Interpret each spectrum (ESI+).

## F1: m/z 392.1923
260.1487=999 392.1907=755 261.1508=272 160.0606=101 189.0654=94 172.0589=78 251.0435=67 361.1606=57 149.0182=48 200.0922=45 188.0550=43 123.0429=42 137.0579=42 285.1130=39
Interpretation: C18H26N5O5+; most likely C18H25N5O5 as [M+H]+. No structure assigned. Likely class: Purine nucleosides. Confidence 0.91. It comes off at 2.8 min.
Assigned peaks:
- m/z 392.1907 C18H26N5O5+ precursor
- m/z 260.1487 C13H18N5O+ (loss of C5H8O4)
- m/z 189.0654 C10H9N2O2+
- m/z 149.0182 C3H5N2O5+
- m/z 137.0579 C8H9O2+
- m/z 123.0429 C7H7O2+
Chance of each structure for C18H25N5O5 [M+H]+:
- 19% CCCCCC(O)c1cnc2c3ncn(C4OC(CO)C(O)C4O)c3ncn12 (in silico)
- 12% CCCCCC(O)C#Cc1nc(N)c2ncn(C3OC(CO)C(O)C3O)c2n1
- 69% something else

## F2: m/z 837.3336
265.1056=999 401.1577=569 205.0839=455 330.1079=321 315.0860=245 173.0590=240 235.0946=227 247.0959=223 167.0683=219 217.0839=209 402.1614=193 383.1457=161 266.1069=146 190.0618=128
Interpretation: The ion is C44H53O16+. Confidence 1.00. It comes off at 3.0 min.
Assigned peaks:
- m/z 401.1577 C22H25O7+
- m/z 383.1457 C22H23O6+
- m/z 315.0860 C17H15O6+
- m/z 265.1056 C14H17O5+
- m/z 247.0959 C14H15O4+
- m/z 235.0946 C13H15O4+
- m/z 217.0839 C13H13O3+
- m/z 205.0839 C12H13O3+
- m/z 173.0590 C11H9O2+
- m/z 167.0683 C9H11O3+

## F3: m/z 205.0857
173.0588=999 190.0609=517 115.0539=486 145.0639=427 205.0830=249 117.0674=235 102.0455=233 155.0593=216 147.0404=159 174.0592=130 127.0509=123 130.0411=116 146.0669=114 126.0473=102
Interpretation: The ion is C12H13O3+. Confidence 0.97. It comes off at 3.0 min.
Assigned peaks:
- m/z 205.0830 C12H13O3+ precursor
- m/z 173.0588 C11H9O2+ (loss of CH4O)
- m/z 145.0639 C10H9O+ (loss of C2H4O2)
- m/z 117.0674 C9H9+ (loss of C3H4O3)
- m/z 115.0539 C9H7+ (loss of C3H6O3)

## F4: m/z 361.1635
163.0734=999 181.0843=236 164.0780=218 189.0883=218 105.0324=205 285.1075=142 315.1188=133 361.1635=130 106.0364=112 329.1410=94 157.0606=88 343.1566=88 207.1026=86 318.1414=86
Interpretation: The ion is C20H25O6+. Confidence 0.99. It comes off at 2.8 min.
Assigned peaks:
- m/z 361.1635 C20H25O6+ precursor
- m/z 315.1188 C18H19O5+ (loss of C2H6O)
- m/z 285.1075 C17H17O4+ (loss of C3H8O2)
- m/z 207.1026 C12H15O3+ (loss of C8H10O3)
- m/z 189.0883 C12H13O2+ (loss of C8H12O4)
- m/z 181.0843 C10H13O3+ (loss of C10H12O3)
- m/z 163.0734 C10H11O2+ (loss of C10H14O4)
- m/z 105.0324 C7H5O+

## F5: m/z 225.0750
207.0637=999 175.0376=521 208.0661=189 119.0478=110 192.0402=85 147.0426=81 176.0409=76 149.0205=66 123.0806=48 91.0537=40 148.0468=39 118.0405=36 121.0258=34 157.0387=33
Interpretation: C11H12O5, seen as [M+H]+; assigned to Sinapic acid, COc1cc(C=CC(=O)O)cc(OC)c1O. Likely class: Cinnamic acids and derivatives. Confidence 0.90. It comes off at 2.7 min.
Assigned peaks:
- m/z 207.0637 C11H11O4+ (loss of H2O)
- m/z 175.0376 C10H7O3+ (loss of CH6O2)
- m/z 147.0426 C9H7O2+ coumaroyl acylium
- m/z 123.0806 C8H11O+ (loss of C3H2O4)
- m/z 119.0478 C8H7O+ (loss of C3H6O4)
Chance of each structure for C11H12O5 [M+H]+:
- 90% Sinapic acid, COc1cc(C=CC(=O)O)cc(OC)c1O
- 10% something else

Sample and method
Sample origin: Homo sapiens
Acquired on: maXis
Material: skin swab
Title: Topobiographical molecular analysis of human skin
